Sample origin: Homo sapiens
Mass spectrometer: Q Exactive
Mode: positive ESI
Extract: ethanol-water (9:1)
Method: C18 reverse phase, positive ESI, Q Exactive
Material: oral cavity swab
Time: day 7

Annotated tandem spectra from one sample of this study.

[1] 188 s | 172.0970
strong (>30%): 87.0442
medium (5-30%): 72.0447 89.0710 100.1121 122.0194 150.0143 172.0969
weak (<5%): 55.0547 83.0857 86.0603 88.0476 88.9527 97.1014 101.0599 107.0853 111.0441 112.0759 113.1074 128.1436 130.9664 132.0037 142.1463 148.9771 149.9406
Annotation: Ion formula C8H14NO3+; adduct and structure open.
Assigned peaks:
72.0447 C3H6NO+
87.0442 C4H7O2+ (loss of C4H7NO)
100.1121 C6H14N+ (loss of C2O3)
172.0969 C8H14NO3+ (precursor)

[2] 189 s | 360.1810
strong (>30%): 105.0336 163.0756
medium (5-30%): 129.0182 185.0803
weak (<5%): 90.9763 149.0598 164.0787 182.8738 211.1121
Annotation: Likely formula C20H22O5 ([M+NH4]+, ion C20H26NO5+).
Assigned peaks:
105.0336 C7H5O+
129.0182 C5H5O4+
163.0756 C10H11O2+
185.0803 C9H13O4+
Chance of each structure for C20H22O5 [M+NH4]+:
Di(propylene glycol) dibenzoate, CC(COCC(C)OC(=O)c1ccccc1)OC(=O)c1ccccc1: 30%
2-(2-benzoyloxypropoxy)propyl benzoate, CC(COC(=O)c1ccccc1)OCC(C)OC(=O)c1ccccc1: 14%
3-(3-benzoyloxypropoxy)propyl benzoate, O=C(OCCCOCCCOC(=O)c1ccccc1)c1ccccc1: 8%
2-(1-benzoyloxypropan-2-yloxy)propyl benzoate, CC(COC(=O)c1ccccc1)OC(C)COC(=O)c1ccccc1: 7%
other: 41%

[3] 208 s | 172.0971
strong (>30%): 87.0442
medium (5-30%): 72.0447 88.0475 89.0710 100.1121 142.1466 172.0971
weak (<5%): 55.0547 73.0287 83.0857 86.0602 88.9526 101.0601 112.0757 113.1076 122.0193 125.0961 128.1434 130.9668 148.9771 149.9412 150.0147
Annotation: Ion formula C8H14NO3+; adduct and structure open.
Assigned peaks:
72.0447 C3H6NO+
87.0442 C4H7O2+ (loss of C4H7NO)
100.1121 C6H14N+ (loss of C2O3)
172.0971 C8H14NO3+ (precursor)

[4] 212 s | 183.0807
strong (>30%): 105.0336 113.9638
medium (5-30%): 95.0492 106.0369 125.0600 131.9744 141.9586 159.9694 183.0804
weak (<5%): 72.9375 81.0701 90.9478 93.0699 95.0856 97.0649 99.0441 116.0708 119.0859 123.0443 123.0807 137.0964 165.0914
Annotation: Benzophenone, O=C(c1ccccc1)c1ccccc1; C13H10O, [M+H]+. No standard was run. Likely class: Benzene and substituted derivatives.
Assigned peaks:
95.0492 C6H7O+ (loss of C7H4)
105.0336 C7H5O+ benzoyl
183.0804 C13H11O+ (precursor)
Chance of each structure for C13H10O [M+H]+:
Benzophenone, O=C(c1ccccc1)c1ccccc1: 95%
other: 5%

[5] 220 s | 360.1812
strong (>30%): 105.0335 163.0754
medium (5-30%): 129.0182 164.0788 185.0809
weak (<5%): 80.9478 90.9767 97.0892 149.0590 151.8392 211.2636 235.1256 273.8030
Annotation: Likely formula C20H22O5 ([M+NH4]+, ion C20H26NO5+).
Assigned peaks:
105.0335 C7H5O+
129.0182 C5H5O4+
163.0754 C10H11O2+
185.0809 C9H13O4+
Chance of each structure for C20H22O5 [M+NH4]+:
Di(propylene glycol) dibenzoate, CC(COCC(C)OC(=O)c1ccccc1)OC(=O)c1ccccc1: 30%
2-(2-benzoyloxypropoxy)propyl benzoate, CC(COC(=O)c1ccccc1)OCC(C)OC(=O)c1ccccc1: 14%
3-(3-benzoyloxypropoxy)propyl benzoate, O=C(OCCCOCCCOC(=O)c1ccccc1)c1ccccc1: 8%
2-(1-benzoyloxypropan-2-yloxy)propyl benzoate, CC(COC(=O)c1ccccc1)OC(C)COC(=O)c1ccccc1: 7%
other: 41%

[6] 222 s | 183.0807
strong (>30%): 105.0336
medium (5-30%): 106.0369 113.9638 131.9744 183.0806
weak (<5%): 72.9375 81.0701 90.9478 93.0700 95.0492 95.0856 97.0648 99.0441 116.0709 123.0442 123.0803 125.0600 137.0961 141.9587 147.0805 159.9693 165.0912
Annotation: Benzophenone, O=C(c1ccccc1)c1ccccc1; C13H10O, [M+H]+. No standard was run.
Assigned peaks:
95.0492 C6H7O+ (loss of C7H4)
105.0336 C7H5O+ benzoyl
183.0806 C13H11O+ (precursor)
Chance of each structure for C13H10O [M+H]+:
Benzophenone, O=C(c1ccccc1)c1ccccc1: 95%
other: 5%

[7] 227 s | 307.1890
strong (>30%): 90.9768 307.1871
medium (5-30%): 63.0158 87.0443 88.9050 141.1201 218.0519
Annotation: Unassigned.

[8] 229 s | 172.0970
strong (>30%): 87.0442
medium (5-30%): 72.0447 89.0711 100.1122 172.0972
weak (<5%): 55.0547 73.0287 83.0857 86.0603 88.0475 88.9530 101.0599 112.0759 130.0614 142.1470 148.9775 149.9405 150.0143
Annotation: Ion formula C8H14NO3+; adduct and structure open.
Assigned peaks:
72.0447 C3H6NO+
87.0442 C4H7O2+ (loss of C4H7NO)
100.1122 C6H14N+ (loss of C2O3)
172.0972 C8H14NO3+ (precursor)

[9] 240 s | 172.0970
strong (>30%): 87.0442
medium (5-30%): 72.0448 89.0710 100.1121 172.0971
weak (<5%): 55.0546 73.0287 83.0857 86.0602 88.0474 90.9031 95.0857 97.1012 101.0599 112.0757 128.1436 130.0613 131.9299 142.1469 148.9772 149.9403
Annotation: Ion formula C8H14NO3+; adduct and structure open.
Assigned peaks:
72.0448 C3H6NO+
87.0442 C4H7O2+ (loss of C4H7NO)
100.1121 C6H14N+ (loss of C2O3)
172.0971 C8H14NO3+ (precursor)

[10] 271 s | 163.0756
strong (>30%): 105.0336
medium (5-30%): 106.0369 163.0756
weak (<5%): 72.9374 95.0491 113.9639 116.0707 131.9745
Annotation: Ion formula C10H11O2+; adduct and structure open. May be an in-source fragment.
Assigned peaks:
105.0336 C7H5O+ (loss of C3H6O)
163.0756 C10H11O2+ (precursor)

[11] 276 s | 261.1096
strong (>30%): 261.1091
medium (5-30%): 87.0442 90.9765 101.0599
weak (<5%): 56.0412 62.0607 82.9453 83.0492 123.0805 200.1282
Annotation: Likely formula C13H18O4 ([M+Na]+, ion C13H18NaO4+). This ion alone may not settle the call.
Assigned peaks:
83.0492 C5H7O+
87.0442 C4H7O2+
101.0599 C5H9O2+
123.0805 C8H11O+
261.1091 C13H18NaO4+ (precursor)

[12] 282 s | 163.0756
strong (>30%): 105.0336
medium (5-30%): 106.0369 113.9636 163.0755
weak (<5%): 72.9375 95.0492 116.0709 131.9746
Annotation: Ion formula C10H11O2+; adduct and structure open. May be an in-source fragment.
Assigned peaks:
105.0336 C7H5O+ (loss of C3H6O)
163.0755 C10H11O2+ (precursor)
